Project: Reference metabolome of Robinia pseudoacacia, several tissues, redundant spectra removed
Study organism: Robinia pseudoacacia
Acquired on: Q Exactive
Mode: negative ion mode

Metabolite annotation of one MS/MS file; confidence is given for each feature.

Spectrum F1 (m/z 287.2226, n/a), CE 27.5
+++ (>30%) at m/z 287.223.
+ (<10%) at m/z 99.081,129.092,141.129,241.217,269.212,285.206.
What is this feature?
The ion is C16H31O4-.
Fragment ions: 99.081 C6H11O-; 129.092 C7H13O2-; 141.129 C9H17O-; 241.217 C15H29O2- (loss of CH2O2); 269.212 C16H29O3- (loss of H2O); 287.223 C16H31O4- precursor

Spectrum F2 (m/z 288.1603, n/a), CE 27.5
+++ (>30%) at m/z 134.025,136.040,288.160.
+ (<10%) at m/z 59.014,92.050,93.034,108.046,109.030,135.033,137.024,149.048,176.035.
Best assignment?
Likely formula C17H23NO3 ([M-H]-, ion C17H22NO3-).
Fragment ions: 59.014 C2H3O2-; 93.034 C6H5O-; 108.046 C6H6NO-; 109.030 C6H5O2-; 134.025 C7H4NO2-; 135.033 C7H5NO2-•; 136.040 C7H6NO2-; 176.035 C9H6NO3-; 288.160 C17H22NO3- precursor

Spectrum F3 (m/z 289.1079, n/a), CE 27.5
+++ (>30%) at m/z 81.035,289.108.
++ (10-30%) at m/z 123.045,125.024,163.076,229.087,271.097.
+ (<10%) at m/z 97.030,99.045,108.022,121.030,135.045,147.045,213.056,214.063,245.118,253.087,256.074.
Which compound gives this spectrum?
The ion is C16H17O5-.
Fragment ions: 81.035 C5H5O-; 97.030 C5H5O2-; 99.045 C5H7O2-; 108.022 C6H4O2-•; 121.030 C7H5O2-; 123.045 C7H7O2-; 125.024 C6H5O3-; 135.045 C8H7O2-; 147.045 C9H7O2-; 163.076 C10H11O2-; 213.056 C13H9O3- (loss of C3H8O2); 214.063 C13H10O3-•; 229.087 C14H13O3- (loss of C2H4O2); 245.118 C15H17O3- (loss of CO2); 253.087 C16H13O3- (loss of 2 H2O); 256.074 C15H12O4-•; 271.097 C16H15O4- (loss of H2O); 289.108 C16H17O5- precursor

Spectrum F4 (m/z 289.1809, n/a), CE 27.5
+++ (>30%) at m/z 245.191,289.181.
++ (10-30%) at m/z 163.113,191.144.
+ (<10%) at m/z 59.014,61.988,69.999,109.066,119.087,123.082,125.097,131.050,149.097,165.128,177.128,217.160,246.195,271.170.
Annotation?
The ion is C18H25O3-.
Fragment ions: 59.014 C2H3O2-; 109.066 C7H9O-; 119.087 C9H11-; 123.082 C8H11O-; 125.097 C8H13O-; 149.097 C10H13O-; 163.113 C11H15O-; 177.128 C12H17O-; 191.144 C13H19O- (loss of C5H6O2); 217.160 C15H21O- (loss of C3H4O2); 245.191 C17H25O- (loss of CO2); 271.170 C18H23O2- (loss of H2O); 289.181 C18H25O3- precursor

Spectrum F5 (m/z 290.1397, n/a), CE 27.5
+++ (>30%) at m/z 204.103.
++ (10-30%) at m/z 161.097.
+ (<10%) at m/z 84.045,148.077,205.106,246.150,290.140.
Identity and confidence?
Likely formula C16H21NO4 ([M-H]-, ion C16H20NO4-).
Fragment ions: 148.077 C9H10NO-; 161.097 C11H13O-; 204.103 C12H14NO2- (loss of C4H6O2); 246.150 C15H20NO2- (loss of CO2); 290.140 C16H20NO4- precursor

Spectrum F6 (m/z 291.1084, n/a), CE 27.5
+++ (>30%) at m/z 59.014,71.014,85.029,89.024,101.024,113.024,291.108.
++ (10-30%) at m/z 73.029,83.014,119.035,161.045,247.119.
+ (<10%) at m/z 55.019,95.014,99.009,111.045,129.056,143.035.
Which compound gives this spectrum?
Likely formula C12H20O8 ([M-H]-, ion C12H19O8-). Class: Fatty Acyls.
Fragment ions: 55.019 C3H3O-; 59.014 C2H3O2-; 71.014 C3H3O2-; 73.029 C3H5O2-; 83.014 C4H3O2-; 85.029 C4H5O2-; 89.024 C3H5O3-; 95.014 C5H3O2-; 99.009 C4H3O3-; 101.024 C4H5O3-; 111.045 C6H7O2-; 113.024 C5H5O3-; 119.035 C4H7O4-; 129.056 C6H9O3-; 143.035 C6H7O4-; 161.045 C6H9O5-; 247.119 C11H19O6- (loss of CO2); 291.108 C12H19O8- precursor
Ranked candidates for C12H20O8 [M-H]-: CC(=CCCOC1OC(CO)C(O)C(O)C1O)C(=O)O (0.06); O=C(O)CC=CCCOC1OC(CO)C(O)C(O)C1O (in silico) (0.04); other (0.90)

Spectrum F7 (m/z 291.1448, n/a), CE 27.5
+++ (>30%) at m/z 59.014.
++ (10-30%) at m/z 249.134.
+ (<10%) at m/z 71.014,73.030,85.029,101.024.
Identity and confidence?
The ion is C13H23O7-.
Fragment ions: 59.014 C2H3O2-; 71.014 C3H3O2-; 101.024 C4H5O3-; 249.134 C11H21O6- (loss of C2H2O)

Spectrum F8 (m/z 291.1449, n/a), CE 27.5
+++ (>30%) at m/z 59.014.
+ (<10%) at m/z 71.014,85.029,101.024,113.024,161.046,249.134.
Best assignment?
The ion is C13H23O7-.
Fragment ions: 59.014 C2H3O2-; 71.014 C3H3O2-; 101.024 C4H5O3-; 113.024 C5H5O3-; 249.134 C11H21O6- (loss of C2H2O)

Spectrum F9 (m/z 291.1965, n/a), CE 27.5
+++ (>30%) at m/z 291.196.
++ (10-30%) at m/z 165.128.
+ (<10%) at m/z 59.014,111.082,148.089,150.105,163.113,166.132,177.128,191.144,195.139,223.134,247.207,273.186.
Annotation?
Likely formula C18H28O3 ([M-H]-, ion C18H27O3-).
Fragment ions: 59.014 C2H3O2-; 111.082 C7H11O-; 163.113 C11H15O-; 165.128 C11H17O-; 195.139 C12H19O2- (loss of C6H8O); 223.134 C13H19O3- (loss of C5H8); 247.207 C17H27O- (loss of CO2); 273.186 C18H25O2- (loss of H2O); 291.196 C18H27O3- precursor
Ranked candidates for C18H28O3 [M-H]-: 8-[3-oxo-2-[(E)-pent-2-enyl]cyclopenten-1-yl]octanoic acid, CCC=CCC1=C(CCCCCCCC(=O)O)CCC1=O (0.28); 10-OPDA, CCC=CCC1C=CC(=O)C1CCCCCCCC(=O)O (0.12); CCCCC=CC1CCC(=O)C1CC=CCCCC(=O)O (0.04); other (0.56)

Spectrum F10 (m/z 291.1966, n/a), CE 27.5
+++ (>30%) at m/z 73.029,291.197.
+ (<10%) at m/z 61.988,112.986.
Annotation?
Likely formula C18H28O3 ([M-H]-, ion C18H27O3-).
Fragment ions: 73.029 C3H5O2-; 291.197 C18H27O3- precursor

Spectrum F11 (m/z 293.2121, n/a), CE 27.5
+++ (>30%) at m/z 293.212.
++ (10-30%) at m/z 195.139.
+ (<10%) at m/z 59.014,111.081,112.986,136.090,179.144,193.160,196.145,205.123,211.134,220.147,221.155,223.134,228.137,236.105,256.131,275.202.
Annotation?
[M-H]- of C18H30O3. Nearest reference: FA 18:3;O; the fit is partial.
Fragment ions: 59.014 C2H3O2-; 111.081 C7H11O-; 179.144 C12H19O-; 193.160 C13H21O-; 195.139 C12H19O2- (loss of C6H10O); 205.123 C13H17O2- (loss of C5H12O); 211.134 C12H19O3- (loss of C6H10); 221.155 C14H21O2- (loss of C4H8O); 223.134 C13H19O3- (loss of C5H10); 275.202 C18H27O2- (loss of H2O); 293.212 C18H29O3- precursor

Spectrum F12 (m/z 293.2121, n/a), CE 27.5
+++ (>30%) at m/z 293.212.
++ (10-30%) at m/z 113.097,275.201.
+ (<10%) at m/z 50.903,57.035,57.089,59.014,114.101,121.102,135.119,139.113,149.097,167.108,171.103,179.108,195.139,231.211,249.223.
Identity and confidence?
The ion is C18H29O3-. Class: Fatty Acyls.
Fragment ions: 57.035 C3H5O-; 59.014 C2H3O2-; 113.097 C7H13O-; 121.102 C9H13-; 135.119 C10H15-; 139.113 C9H15O-; 149.097 C10H13O-; 167.108 C10H15O2-; 171.103 C9H15O3-; 179.108 C11H15O2-; 195.139 C12H19O2- (loss of C6H10O); 231.211 C17H27- (loss of CH2O3); 249.223 C17H29O- (loss of CO2); 275.201 C18H27O2- (loss of H2O); 293.212 C18H29O3- precursor

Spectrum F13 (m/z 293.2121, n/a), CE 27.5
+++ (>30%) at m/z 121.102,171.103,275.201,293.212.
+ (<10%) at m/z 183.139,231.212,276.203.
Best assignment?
Lipid FA 18:3;O (C18H30O3, [M-H]-), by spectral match.
Fragment ions: 121.102 C9H13-; 171.103 C9H15O3-; 231.212 C17H27- (loss of CH2O3); 275.201 C18H27O2- (loss of H2O); 293.212 C18H29O3- precursor

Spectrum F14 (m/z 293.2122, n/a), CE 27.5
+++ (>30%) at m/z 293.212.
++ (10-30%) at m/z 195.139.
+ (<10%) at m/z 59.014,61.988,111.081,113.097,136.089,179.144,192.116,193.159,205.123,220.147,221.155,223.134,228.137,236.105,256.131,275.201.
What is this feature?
C18H30O3, [M-H]-: FA 18:3;O or an isomer (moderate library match).
Fragment ions: 111.081 C7H11O-; 113.097 C7H13O-; 179.144 C12H19O-; 193.159 C13H21O-; 195.139 C12H19O2- (loss of C6H10O); 205.123 C13H17O2- (loss of C5H12O); 220.147 C14H20O2-•; 221.155 C14H21O2- (loss of C4H8O); 223.134 C13H19O3- (loss of C5H10); 275.201 C18H27O2- (loss of H2O); 293.212 C18H29O3- precursor

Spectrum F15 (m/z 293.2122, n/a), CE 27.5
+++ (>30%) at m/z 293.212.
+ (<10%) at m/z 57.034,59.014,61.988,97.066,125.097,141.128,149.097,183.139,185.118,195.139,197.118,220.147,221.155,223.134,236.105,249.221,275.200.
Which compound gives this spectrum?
The ion is C18H29O3-. Class: Fatty Acyls.
Fragment ions: 57.034 C3H5O-; 59.014 C2H3O2-; 97.066 C6H9O-; 125.097 C8H13O-; 141.128 C9H17O-; 149.097 C10H13O-; 183.139 C11H19O2-; 185.118 C10H17O3-; 195.139 C12H19O2- (loss of C6H10O); 220.147 C14H20O2-•; 221.155 C14H21O2- (loss of C4H8O); 223.134 C13H19O3- (loss of C5H10); 293.212 C18H29O3- precursor

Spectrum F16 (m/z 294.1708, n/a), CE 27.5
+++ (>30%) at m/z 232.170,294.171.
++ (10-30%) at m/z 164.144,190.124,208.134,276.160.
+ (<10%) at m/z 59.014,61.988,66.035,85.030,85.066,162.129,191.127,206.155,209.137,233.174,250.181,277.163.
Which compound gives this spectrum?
Likely formula C16H25NO4 ([M-H]-, ion C16H24NO4-).
Fragment ions: 59.014 C2H3O2-; 85.030 C4H5O2-; 162.129 C11H16N-; 164.144 C11H18N-; 190.124 C12H16NO-; 206.155 C13H20NO- (loss of C3H4O3); 208.134 C12H18NO2- (loss of C4H6O2); 232.170 C15H22NO- (loss of CH2O3); 250.181 C15H24NO2- (loss of CO2); 276.160 C16H22NO3- (loss of H2O); 294.171 C16H24NO4- precursor

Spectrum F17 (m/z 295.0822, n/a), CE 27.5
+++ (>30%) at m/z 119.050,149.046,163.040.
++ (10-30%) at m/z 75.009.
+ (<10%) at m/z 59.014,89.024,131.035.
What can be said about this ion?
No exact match. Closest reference: 4-[(E)-3-(3,4-dihydroxyphenyl)prop-2-enoyl]oxy-2,3-dihydroxy-2-methylbutanoic acid, CC(O)(C(=O)O)C(O)COC(=O)C=Cc1ccc(O)c(O)c1 ([M-H]- 311.0772), shifted by -15.9949 (-O). (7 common, 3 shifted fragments) Ion C14H15O7-, neutral C14H16O7. Most simply one oxygen fewer (a deoxy form), position undetermined. The formula is firmer than the structure.
Fragment ions: 59.014 C2H3O2-; 89.024 C3H5O3-; 119.050 C8H7O-; 131.035 C5H7O4-; 149.046 C5H9O5-; 163.040 C9H7O3-

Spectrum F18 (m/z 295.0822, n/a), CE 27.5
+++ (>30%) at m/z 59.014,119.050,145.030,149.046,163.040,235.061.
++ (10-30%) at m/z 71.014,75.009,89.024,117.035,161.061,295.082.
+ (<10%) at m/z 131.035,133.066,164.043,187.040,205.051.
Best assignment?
The ion is C14H15O7-. Class: Cinnamic acids and derivatives.
Fragment ions: 59.014 C2H3O2-; 71.014 C3H3O2-; 75.009 C2H3O3-; 89.024 C3H5O3-; 117.035 C8H5O-; 119.050 C8H7O-; 131.035 C5H7O4-; 133.066 C9H9O-; 145.030 C9H5O2-; 149.046 C5H9O5-; 161.061 C10H9O2-; 163.040 C9H7O3-; 205.051 C11H9O4- (loss of C3H6O3); 235.061 C12H11O5- (loss of C2H4O2); 295.082 C14H15O7- precursor

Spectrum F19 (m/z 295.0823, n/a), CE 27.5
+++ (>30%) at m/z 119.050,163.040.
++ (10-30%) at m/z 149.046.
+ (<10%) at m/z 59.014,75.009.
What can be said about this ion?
Likely formula C14H16O7 ([M-H]-, ion C14H15O7-).
Fragment ions: 59.014 C2H3O2-; 75.009 C2H3O3-; 119.050 C8H7O-; 149.046 C5H9O5-; 163.040 C9H7O3-

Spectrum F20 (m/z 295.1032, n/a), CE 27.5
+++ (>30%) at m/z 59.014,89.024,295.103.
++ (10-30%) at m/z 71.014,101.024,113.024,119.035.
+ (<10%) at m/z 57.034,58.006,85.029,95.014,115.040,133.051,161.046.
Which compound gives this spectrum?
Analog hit: Trehalose | OCC1OC(OC2OC(CO)C(O)C(O)C2O)C(O)C(O)C1O | [M-H]- | delta -46.0055 | -CH2O2. 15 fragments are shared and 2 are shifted. That gives C11H20O9 ([M-H]-).
Fragment ions: 57.034 C3H5O-; 59.014 C2H3O2-; 71.014 C3H3O2-; 85.029 C4H5O2-; 89.024 C3H5O3-; 95.014 C5H3O2-; 101.024 C4H5O3-; 113.024 C5H5O3-; 115.040 C5H7O3-; 119.035 C4H7O4-; 133.051 C5H9O4-; 161.046 C6H9O5-; 295.103 C11H19O9- precursor

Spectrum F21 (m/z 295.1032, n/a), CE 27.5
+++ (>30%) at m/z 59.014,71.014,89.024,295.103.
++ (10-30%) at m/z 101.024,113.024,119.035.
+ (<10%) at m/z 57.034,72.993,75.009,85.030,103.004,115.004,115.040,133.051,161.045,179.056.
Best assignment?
Level 3: related to the [M-H]- ion of Trehalose, OCC1OC(OC2OC(CO)C(O)C(O)C2O)C(O)C(O)C1O, with -CH2O2 (-46.0055 Da). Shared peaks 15, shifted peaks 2. Formula C11H20O9, [M-H]-.
Fragment ions: 57.034 C3H5O-; 59.014 C2H3O2-; 71.014 C3H3O2-; 72.993 C2HO3-; 85.030 C4H5O2-; 89.024 C3H5O3-; 101.024 C4H5O3-; 113.024 C5H5O3-; 115.040 C5H7O3-; 119.035 C4H7O4-; 133.051 C5H9O4-; 161.045 C6H9O5-; 179.056 C6H11O6-; 295.103 C11H19O9- precursor

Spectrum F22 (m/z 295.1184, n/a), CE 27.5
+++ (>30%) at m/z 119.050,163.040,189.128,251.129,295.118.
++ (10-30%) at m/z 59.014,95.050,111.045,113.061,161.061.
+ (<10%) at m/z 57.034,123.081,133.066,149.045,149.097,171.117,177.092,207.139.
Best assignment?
Likely formula C15H20O6 ([M-H]-, ion C15H19O6-). Class: Prenol lipids.
Fragment ions: 57.034 C3H5O-; 59.014 C2H3O2-; 95.050 C6H7O-; 111.045 C6H7O2-; 113.061 C6H9O2-; 119.050 C8H7O-; 123.081 C8H11O-; 133.066 C9H9O-; 149.045 C5H9O5-; 149.097 C10H13O-; 161.061 C10H9O2-; 163.040 C9H7O3-; 171.117 C13H15-; 177.092 C11H13O2-; 189.128 C13H17O-; 207.139 C13H19O2- (loss of C2O4); 251.129 C14H19O4- (loss of CO2); 295.118 C15H19O6- precursor
Ranked candidates for C15H20O6 [M-H]-: CC(C=CC1(O)C2(C)CC(O)CC1(C)C(=O)O2)=CC(=O)O (0.10); other (0.90)

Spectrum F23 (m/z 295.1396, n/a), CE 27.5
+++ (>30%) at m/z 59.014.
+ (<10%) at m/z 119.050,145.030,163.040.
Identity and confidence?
The ion is C12H23O8-.
Fragment ions: 59.014 C2H3O2-; 119.050 C8H7O-; 145.030 C9H5O2-; 163.040 C9H7O3-

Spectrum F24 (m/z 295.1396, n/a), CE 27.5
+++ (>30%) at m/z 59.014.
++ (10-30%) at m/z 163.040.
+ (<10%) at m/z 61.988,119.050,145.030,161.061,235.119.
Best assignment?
The ion is C12H23O8-.
Fragment ions: 59.014 C2H3O2-; 119.050 C8H7O-; 145.030 C9H5O2-; 161.061 C10H9O2-; 163.040 C9H7O3-; 235.119 C10H19O6- (loss of C2H4O2)

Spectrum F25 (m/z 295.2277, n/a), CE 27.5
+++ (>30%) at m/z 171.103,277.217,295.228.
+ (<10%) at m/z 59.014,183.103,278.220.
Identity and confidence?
FA 18:2;O, C18H32O3, [M-H]- (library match).
Fragment ions: 59.014 C2H3O2-; 171.103 C9H15O3-; 277.217 C18H29O2- (loss of H2O); 295.228 C18H31O3- precursor

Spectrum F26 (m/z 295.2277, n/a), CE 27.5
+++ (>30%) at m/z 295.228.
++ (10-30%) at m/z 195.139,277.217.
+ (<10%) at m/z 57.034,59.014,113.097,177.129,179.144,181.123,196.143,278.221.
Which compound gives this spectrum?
The ion is C18H31O3-.
Fragment ions: 57.034 C3H5O-; 59.014 C2H3O2-; 113.097 C7H13O-; 179.144 C12H19O-; 195.139 C12H19O2-; 277.217 C18H29O2- (loss of H2O); 295.228 C18H31O3- precursor

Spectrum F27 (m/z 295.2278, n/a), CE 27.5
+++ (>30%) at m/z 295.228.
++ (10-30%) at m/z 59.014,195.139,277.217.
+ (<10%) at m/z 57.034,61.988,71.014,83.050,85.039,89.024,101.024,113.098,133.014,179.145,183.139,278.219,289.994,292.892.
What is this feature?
The ion is C18H31O3-.
Fragment ions: 57.034 C3H5O-; 59.014 C2H3O2-; 71.014 C3H3O2-; 83.050 C5H7O-; 89.024 C3H5O3-; 101.024 C4H5O3-; 113.098 C7H13O-; 179.145 C12H19O-; 183.139 C11H19O2-; 195.139 C12H19O2-; 277.217 C18H29O2- (loss of H2O); 295.228 C18H31O3- precursor

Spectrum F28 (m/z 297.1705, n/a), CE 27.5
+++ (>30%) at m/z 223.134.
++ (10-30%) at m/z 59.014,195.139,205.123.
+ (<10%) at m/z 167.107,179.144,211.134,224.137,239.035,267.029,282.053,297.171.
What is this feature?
The ion is C16H25O5-.
Fragment ions: 59.014 C2H3O2-; 195.139 C12H19O2-; 205.123 C13H17O2- (loss of C3H8O3); 211.134 C12H19O3- (loss of C4H6O2); 223.134 C13H19O3- (loss of C3H6O2); 297.171 C16H25O5- precursor

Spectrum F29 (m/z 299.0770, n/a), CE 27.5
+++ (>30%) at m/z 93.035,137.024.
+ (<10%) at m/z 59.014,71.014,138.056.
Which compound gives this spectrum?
Likely formula C13H16O8 ([M-H]-, ion C13H15O8-). Class: Organooxygen compounds.
Fragment ions: 59.014 C2H3O2-; 71.014 C3H3O2-; 93.035 C6H5O-; 137.024 C7H5O3-
Ranked candidates for C13H16O8 [M-H]-: Benzoic acid + 1O, O-Hex, O=C(O)c1ccc(OC2OC(CO)C(O)C(O)C2O)cc1 (0.15); other (0.85)
